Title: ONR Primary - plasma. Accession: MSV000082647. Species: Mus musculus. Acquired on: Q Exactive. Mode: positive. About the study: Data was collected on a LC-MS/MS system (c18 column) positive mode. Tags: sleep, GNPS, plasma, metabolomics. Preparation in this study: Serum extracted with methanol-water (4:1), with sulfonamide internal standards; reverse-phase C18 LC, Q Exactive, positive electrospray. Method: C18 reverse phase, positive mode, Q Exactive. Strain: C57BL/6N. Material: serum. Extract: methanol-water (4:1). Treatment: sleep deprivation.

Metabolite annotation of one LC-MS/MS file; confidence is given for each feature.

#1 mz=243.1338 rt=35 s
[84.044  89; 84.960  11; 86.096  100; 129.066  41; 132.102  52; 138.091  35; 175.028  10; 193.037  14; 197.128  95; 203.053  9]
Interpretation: Peaks explained: 197.128 C10H17N2O2+, 86.096 C5H12N+, 84.044 C4H6NO+. Ion C11H19N2O4+, likely [M+H]+ of C11H18N2O4; structure open. Class: Carboxylic acids and derivatives. Estimated probability 0.80.
Candidates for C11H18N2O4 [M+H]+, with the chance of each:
3-(5-butan-2-yl-3,6-dioxopiperazin-2-yl)propanoic acid, CCC(C)C1NC(=O)C(CCC(=O)O)NC1=O 0.07
PyroglutamylIsoleucine, CCC(C)C(NC(=O)C1CCC(=O)N1)C(=O)O 0.06
Pyroglutamylleucine, CC(C)CC(NC(=O)C1CCC(=O)N1)C(=O)O 0.05
other 0.82

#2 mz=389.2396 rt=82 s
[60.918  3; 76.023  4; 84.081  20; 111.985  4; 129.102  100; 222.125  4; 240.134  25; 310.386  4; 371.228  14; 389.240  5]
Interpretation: Fragments: 240.134 C11H18N3O3+, 129.102 C6H13N2O+. Ion C17H33N4O6+, likely [M+H]+ of C17H32N4O6; structure open. Class: Polypeptides. Estimated probability 0.97.
Candidates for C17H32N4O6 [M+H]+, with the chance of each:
Glu-Lys-Leu, CC(C)CC(NC(=O)C(CCCCN)NC(=O)C(N)CCC(=O)O)C(=O)O 0.14
Glu-Lys-Ile, CCC(C)C(NC(=O)C(CCCCN)NC(=O)C(N)CCC(=O)O)C(=O)O 0.05
other 0.81

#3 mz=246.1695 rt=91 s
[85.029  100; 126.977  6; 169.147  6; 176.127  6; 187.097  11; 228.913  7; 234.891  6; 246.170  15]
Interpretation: Peaks explained: 187.097 C9H15O4+, 85.029 C4H5O2+. The ion is C12H24NO4+. Estimated probability 0.92.

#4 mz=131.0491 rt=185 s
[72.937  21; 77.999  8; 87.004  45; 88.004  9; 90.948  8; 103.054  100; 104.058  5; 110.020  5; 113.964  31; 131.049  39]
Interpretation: The ion is C9H7O+. Estimated probability 0.92.
Candidates, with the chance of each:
Cinnamic acid, O=C(O)C=Cc1ccccc1 as [M+H-H2O]+ 0.22
Indenone, O=C1C=Cc2ccccc21 as [M+H]+ 0.04
other 0.74

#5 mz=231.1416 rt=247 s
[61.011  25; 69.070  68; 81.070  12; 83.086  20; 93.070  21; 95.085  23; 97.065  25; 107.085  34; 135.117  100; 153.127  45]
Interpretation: Fragment formulas: 135.117 C10H15+, 69.070 C5H9+. The ion is C12H23O2S+. Estimated probability 0.99.

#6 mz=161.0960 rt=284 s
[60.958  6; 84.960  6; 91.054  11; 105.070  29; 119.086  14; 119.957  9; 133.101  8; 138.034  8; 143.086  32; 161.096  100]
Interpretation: Assigned ions: 143.086 C11H11+, 105.070 C8H9+. The ion is C11H13O+. Estimated probability 1.00.

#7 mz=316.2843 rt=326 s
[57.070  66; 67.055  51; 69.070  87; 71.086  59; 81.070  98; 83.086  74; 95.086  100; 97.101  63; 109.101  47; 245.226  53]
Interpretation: The ion is C18H38NO3+. Estimated probability 1.00.

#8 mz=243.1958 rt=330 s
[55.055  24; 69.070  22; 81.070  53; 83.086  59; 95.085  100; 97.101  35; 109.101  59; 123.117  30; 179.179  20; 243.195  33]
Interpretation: Main product ions: 109.101 C8H13+, 95.085 C7H11+. Ion C14H27O3+, likely [M+H]+ of C14H26O3; structure open. Estimated probability 0.92.
Candidates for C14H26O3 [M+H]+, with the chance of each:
13-keto myristic acid, CC(=O)CCCCCCCCCCCC(=O)O 0.12
other 0.88

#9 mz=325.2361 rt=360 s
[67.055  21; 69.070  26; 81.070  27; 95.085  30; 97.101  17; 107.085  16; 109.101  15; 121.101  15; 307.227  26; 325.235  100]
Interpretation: Assigned ions: 95.085 C7H11+, 81.070 C6H9+. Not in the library, but it fragments like FA 18:2;O offset by +27.9949 = +CO. Ion C19H33O4+, neutral C19H32O4. Treat the relationship as a lead only.

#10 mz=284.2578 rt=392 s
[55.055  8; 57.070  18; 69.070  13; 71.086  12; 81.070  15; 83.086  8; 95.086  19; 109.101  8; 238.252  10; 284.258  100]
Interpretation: Assigned ions: 95.086 C7H11+, 57.070 C4H9+. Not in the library, but it fragments like FA 16:1 offset by +29.0265 = +CH3N. So [M+H]+ of C17H33NO2. The link is tentative.

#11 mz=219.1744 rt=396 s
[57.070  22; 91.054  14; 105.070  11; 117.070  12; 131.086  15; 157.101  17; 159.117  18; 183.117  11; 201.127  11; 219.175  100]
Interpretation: Assigned ions: 159.117 C12H15+, 157.101 C12H13+, 131.086 C10H11+, 57.070 C4H9+. Ion C15H23O+, likely [M+H]+ of C15H22O; structure open. Estimated probability 0.91.
Candidates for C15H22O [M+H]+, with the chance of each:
3,5-Di-tert-butylbenzaldehyde, CC(C)(C)c1cc(C=O)cc(C(C)(C)C)c1 0.15
other 0.85

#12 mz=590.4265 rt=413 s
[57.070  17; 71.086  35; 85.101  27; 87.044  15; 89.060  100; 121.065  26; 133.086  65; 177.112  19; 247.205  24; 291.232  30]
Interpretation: Assigned ions: 291.232 C19H31O2+, 85.101 C6H13+, 71.086 C5H11+. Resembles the [M+NH4]+ spectrum of Nonoxynol-9 (CCCCCCCCCc1ccc(OCCOCCOCCOCCOCCOCCOCCOCCOCCO)cc1, m/z 634.4525); the precursor differs by -C2H4O. Formula C31H56O9, [M+NH4]+.

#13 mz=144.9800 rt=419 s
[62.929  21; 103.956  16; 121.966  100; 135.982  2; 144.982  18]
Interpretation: Not annotated.

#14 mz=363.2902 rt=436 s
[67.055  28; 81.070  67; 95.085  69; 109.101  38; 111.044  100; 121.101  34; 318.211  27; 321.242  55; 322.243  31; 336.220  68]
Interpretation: Fragments: 321.242 C20H33O3+, 121.101 C9H13+, 111.044 C6H7O2+, 109.101 C8H13+, 95.085 C7H11+, 81.070 C6H9+. The ion is C23H39O3+. Estimated probability 0.96.

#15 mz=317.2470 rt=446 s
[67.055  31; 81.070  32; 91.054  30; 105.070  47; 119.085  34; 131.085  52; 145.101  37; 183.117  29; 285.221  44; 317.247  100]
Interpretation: Main product ions: 285.221 C20H29O+, 131.085 C10H11+, 105.070 C8H9+. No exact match. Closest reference: FA 20:4;O ([M+H-H2O]+ 303.2319), shifted by +14.0157 (+CH2). Ion formula C21H33O2+. Most simply one more CH2 (methylated form or homolog), position undetermined. The link is tentative.

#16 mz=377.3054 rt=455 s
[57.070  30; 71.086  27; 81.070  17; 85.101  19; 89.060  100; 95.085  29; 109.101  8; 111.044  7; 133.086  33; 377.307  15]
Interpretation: Fragments: 95.085 C7H11+, 85.101 C6H13+, 71.086 C5H11+, 57.070 C4H9+. The ion is C24H41O3+. Estimated probability 0.99.

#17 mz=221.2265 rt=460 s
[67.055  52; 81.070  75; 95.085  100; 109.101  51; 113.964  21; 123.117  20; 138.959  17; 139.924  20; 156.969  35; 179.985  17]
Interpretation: Main product ions: 123.117 C9H15+, 109.101 C8H13+, 95.085 C7H11+, 81.070 C6H9+, 67.055 C5H7+. The ion is C16H29+. Estimated probability 0.95.

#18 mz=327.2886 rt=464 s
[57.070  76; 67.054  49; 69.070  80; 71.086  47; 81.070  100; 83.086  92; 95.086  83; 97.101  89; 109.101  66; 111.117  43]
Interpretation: Assigned ions: 97.101 C7H13+, 83.086 C6H11+, 81.070 C6H9+. Level 3: related to the [M+H-H2O]+ ion of 9,10-Dihydroxystearic acid, CCCCCCCCC(O)C(O)CCCCCCCC(=O)O, with +C2H4 (+28.0313 Da). Ion formula C20H39O3+. Likely change: C2H4 more (chain two carbons longer, or two methyls). The link is tentative.

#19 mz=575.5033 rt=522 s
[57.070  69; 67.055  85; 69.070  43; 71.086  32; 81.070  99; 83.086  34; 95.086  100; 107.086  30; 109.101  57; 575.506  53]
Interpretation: Main product ions: 95.086 C7H11+, 81.070 C6H9+, 67.055 C5H7+. Ion C37H67O4+, likely [M+H-H2O]+ of C37H68O5; structure open. Estimated probability 0.92.

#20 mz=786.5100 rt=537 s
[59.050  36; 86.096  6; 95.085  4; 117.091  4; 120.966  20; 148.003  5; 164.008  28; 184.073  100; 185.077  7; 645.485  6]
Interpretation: Fragment formulas: 184.073 C5H15NO4P+, 86.096 C5H12N+, 59.050 C3H7O+. Precursor ion composition C45H73NO8P+; no structure assigned.

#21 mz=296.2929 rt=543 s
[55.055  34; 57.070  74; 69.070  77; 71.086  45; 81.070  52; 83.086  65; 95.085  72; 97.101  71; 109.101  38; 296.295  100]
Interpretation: Main product ions: 97.101 C7H13+, 95.085 C7H11+, 83.086 C6H11+, 81.070 C6H9+, 69.070 C5H9+, 57.070 C4H9+. The ion is C19H38NO+. Estimated probability 1.00.

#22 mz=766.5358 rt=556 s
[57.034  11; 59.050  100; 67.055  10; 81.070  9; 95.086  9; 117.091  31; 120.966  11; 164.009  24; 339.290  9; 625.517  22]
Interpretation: Peaks explained: 117.091 C6H13O2+, 59.050 C3H7O+, 57.034 C3H5O+. The ion is C43H77NO8P+. Class: Glycerophospholipids. Estimated probability 0.92.

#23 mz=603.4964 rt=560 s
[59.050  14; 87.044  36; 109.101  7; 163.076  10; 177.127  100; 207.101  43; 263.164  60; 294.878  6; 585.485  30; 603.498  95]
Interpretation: Formula only (level 4): C38H66O5, [M+H]+.

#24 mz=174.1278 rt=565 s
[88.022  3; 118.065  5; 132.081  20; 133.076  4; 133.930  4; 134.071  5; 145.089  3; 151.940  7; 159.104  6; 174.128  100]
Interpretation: Fragments: 132.081 C9H10N+, 118.065 C8H8N+. Ion C12H16N+, likely [M+H]+ of C12H15N; structure open. Estimated probability 0.90.
Candidates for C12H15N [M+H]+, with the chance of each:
2,2,4-Trimethyl-1,2-dihydroquinoline, CC1=CC(C)(C)Nc2ccccc21 0.28
other 0.72
